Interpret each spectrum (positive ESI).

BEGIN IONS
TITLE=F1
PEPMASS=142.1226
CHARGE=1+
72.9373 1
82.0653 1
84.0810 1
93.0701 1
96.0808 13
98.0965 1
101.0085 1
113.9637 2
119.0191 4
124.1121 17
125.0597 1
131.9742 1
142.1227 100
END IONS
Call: Ion C8H16NO+, likely [M+H]+ of C8H15NO; structure open. Retention time: 64 s.
Ranked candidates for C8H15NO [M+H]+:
Tropine, CN1C2CCC1CC(O)C2 0.38
8-methyl-8-azabicyclo[3.2.1]octan-2-ol, CN1C2CCC(O)C1CC2 0.03
1-(1-methylpiperidin-2-yl)ethanone, CC(=O)C1CCCCN1C 0.03
something else 0.56

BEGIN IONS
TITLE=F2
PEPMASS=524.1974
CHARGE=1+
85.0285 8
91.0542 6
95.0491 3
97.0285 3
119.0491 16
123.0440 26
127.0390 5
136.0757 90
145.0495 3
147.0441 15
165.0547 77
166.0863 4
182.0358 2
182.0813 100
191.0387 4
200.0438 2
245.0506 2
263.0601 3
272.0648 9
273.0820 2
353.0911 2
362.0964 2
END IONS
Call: The ion is best explained as C21H34NO14+. Retention time: 74 s.

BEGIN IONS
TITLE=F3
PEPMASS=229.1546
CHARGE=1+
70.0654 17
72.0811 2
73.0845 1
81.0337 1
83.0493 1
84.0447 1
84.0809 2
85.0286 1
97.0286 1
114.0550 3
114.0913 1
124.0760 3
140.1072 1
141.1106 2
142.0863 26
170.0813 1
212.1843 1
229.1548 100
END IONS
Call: Best ion formula, uncertain: C11H21N2O3+. Retention time: 75 s.
Ranked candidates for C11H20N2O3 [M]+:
Tmap, CC(C(=O)N1CCCC1C(=O)[O-])[N+](C)(C)C 0.35
something else 0.65

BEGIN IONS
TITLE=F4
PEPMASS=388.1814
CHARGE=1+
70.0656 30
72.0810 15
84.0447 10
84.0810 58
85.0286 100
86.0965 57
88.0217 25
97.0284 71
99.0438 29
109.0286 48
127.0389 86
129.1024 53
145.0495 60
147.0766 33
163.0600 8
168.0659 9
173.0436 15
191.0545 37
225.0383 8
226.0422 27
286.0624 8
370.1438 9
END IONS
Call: The ion is C14H30NO11+. Retention time: 76 s.

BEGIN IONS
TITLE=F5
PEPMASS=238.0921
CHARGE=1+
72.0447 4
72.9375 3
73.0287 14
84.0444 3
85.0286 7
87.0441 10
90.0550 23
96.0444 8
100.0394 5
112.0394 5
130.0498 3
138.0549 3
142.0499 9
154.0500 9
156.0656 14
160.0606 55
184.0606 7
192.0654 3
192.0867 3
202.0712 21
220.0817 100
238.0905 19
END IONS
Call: Ion C8H16NO7+, likely [M+H]+ of C8H15NO7; structure open. Retention time: 99 s.
Ranked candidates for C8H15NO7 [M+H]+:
2-(2,3,4,5,6-pentahydroxyhexylideneamino)acetic acid, O=C(O)CN=CC(O)C(O)C(O)C(O)CO 0.07
CC(NC(=O)C(O)C(O)C(O)CO)C(=O)O (in silico) 0.06
O=CC(NCC(=O)O)C(O)C(O)C(O)CO 0.06
something else 0.81

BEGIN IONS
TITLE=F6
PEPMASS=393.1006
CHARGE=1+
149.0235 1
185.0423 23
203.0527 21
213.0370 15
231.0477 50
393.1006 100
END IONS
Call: Ion C13H22NaO12+, likely [M+Na]+ of C13H22O12; structure open. Retention time: 103 s.

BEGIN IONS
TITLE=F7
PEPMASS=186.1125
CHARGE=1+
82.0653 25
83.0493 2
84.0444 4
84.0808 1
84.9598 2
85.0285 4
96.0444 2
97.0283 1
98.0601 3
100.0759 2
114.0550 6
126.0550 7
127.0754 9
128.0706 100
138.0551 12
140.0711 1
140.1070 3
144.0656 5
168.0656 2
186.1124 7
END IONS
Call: The ion is C9H16NO3+. Likely class: Carboxylic acids and derivatives. Retention time: 108 s.

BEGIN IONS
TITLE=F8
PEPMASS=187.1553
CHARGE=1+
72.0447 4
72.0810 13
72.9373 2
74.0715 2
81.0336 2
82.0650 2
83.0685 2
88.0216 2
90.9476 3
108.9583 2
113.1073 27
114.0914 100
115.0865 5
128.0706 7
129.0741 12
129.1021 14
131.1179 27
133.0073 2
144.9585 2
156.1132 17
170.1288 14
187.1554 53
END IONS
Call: Ion C8H19N4O+, likely [M+H]+ of C8H18N4O; structure open. Retention time: 108 s.
Ranked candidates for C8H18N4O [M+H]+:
CN=C(N)NCCCCNC(C)=O (in silico) 0.13
something else 0.87

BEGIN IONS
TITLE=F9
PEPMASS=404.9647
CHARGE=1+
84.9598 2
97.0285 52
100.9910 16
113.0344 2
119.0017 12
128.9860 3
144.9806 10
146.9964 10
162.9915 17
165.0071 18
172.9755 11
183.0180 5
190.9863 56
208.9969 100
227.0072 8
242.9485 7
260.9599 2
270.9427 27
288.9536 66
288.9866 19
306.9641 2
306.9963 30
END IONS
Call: No annotation. Retention time: 149 s.

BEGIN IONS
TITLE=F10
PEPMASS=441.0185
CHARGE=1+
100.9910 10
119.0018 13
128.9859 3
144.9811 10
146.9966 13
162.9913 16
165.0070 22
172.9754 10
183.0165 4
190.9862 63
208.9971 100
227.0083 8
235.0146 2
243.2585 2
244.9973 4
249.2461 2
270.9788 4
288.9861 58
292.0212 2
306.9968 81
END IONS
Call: Unknown. Retention time: 151 s.

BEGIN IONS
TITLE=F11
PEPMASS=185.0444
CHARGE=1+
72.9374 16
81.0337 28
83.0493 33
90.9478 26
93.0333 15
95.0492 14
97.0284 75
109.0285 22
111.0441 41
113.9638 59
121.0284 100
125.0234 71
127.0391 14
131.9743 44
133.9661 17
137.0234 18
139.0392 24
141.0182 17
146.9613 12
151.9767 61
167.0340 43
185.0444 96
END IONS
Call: The ion is C8H9O5+. Retention time: 154 s.

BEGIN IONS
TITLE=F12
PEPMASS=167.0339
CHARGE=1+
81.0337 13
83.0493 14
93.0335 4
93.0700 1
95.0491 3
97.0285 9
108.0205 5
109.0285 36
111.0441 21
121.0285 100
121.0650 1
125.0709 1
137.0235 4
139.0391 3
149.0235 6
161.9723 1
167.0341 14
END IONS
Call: The ion is C8H7O4+. Retention time: 155 s.

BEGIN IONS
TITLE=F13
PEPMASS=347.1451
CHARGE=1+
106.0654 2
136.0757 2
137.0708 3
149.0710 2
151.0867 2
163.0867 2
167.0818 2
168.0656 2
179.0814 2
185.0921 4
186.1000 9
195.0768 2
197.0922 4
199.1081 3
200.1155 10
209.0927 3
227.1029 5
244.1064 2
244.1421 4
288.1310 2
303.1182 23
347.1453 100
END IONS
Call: [M+H]+ of C14H22N2O8. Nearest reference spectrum Porphyra-334, OC(C)C(NC1=C(OC)C(=NCC(=O)O)CC(O)(CO)C1)C(=O)O; the fit is partial, so an isomer is as likely. Retention time: 157 s.

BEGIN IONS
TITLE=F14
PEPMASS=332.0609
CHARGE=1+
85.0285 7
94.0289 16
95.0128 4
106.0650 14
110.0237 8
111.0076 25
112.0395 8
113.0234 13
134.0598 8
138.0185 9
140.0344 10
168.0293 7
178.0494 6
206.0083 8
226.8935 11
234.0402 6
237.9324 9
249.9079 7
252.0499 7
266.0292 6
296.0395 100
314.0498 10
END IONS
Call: The ion is C12H14NO10+. Retention time: 267 s.

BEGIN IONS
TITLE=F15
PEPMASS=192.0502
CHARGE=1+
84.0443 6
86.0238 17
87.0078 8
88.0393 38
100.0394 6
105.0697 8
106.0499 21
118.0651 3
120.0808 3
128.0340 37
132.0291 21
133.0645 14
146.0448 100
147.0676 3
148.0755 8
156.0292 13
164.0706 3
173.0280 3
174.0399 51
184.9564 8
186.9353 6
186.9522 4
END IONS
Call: The ion is C6H10NO6+. Retention time: 274 s.

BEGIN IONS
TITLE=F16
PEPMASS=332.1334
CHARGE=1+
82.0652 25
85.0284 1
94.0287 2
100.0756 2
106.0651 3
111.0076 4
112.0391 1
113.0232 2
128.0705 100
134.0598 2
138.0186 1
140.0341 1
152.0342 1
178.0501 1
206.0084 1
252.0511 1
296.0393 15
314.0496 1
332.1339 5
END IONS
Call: Best ion formula, uncertain: C14H22NO8+. Retention time: 297 s.

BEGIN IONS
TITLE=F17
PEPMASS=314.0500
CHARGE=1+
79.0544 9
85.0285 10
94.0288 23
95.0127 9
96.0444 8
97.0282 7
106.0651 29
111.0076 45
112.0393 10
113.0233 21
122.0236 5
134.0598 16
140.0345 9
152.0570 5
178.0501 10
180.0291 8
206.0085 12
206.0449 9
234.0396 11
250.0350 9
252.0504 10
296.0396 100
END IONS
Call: Best ion formula, uncertain: C12H12NO9+. This ion alone may not settle the call. Retention time: 299 s.

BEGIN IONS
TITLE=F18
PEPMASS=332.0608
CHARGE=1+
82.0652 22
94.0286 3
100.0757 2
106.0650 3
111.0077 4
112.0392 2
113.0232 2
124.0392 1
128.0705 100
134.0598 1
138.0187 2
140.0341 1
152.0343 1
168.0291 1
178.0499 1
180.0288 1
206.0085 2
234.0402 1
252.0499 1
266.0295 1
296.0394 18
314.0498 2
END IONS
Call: Best ion formula, uncertain: C12H14NO10+. Retention time: 299 s.

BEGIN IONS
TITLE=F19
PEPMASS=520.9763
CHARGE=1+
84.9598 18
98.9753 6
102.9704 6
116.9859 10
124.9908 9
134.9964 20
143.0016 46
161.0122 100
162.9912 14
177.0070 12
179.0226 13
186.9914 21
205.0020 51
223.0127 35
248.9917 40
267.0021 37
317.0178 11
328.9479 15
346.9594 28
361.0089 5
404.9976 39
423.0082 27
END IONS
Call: Unknown. Retention time: 309 s.

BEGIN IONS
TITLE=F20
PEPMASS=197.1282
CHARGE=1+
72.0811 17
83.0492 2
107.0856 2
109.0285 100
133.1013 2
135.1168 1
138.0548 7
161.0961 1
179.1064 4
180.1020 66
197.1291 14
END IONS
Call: The ion is C10H17N2O2+. Retention time: 364 s.

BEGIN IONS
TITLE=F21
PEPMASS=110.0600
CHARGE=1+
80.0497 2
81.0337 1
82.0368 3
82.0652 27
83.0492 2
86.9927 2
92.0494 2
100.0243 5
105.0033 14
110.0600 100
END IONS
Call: The ion is C6H8NO+. Retention time: 368 s.

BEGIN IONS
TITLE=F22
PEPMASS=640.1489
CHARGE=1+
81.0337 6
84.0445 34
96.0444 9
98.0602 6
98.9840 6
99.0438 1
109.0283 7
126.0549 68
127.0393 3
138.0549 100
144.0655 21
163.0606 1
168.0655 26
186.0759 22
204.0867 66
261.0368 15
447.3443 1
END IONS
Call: The ion is C20H35NO20P+. Retention time: 432 s.

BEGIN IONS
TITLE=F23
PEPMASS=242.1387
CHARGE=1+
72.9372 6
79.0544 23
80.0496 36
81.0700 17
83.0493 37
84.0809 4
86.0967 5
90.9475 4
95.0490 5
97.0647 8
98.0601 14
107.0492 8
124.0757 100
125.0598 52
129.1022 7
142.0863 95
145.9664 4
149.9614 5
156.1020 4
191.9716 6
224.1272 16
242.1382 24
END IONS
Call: Ion C12H20NO4+, likely [M+H]+ of C12H19NO4; structure open. Retention time: 439 s.

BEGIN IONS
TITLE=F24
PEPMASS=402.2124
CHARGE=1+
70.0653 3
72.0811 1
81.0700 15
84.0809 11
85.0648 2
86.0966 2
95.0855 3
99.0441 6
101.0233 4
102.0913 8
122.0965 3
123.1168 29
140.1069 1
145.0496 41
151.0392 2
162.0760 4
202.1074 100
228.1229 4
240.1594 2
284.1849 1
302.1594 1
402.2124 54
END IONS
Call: Ion C19H32NO8+, likely [M+H]+ of C19H31NO8; structure open. Likely class: Carboxylic acids and derivatives. Retention time: 459 s.
Ranked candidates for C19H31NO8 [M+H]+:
CC1(C)CC(OC(=O)CCC(=O)O)CC(C)(C)N1CCOC(=O)CCC(=O)O (in silico) 0.22
something else 0.78

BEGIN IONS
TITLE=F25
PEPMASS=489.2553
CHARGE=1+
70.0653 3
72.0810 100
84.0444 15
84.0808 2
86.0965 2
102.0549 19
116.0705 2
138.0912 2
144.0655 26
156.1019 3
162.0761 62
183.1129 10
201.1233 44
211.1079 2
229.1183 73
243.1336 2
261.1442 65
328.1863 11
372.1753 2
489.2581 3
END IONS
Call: Ion C21H37N4O9+, likely [M+H]+ of C21H36N4O9; structure open. Retention time: 465 s.

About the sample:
Organism: Solanum lycopersicum
Mass spectrometer: Q Exactive
Preparation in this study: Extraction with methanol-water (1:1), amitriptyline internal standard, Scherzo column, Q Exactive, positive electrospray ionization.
Run details: time: 3 days post planting; extract: methanol-water (1:1); material: Seedling; method: Scherzo column, positive ESI, Q Exactive
Project: Tomato Endophyte Positive Mode
Accession: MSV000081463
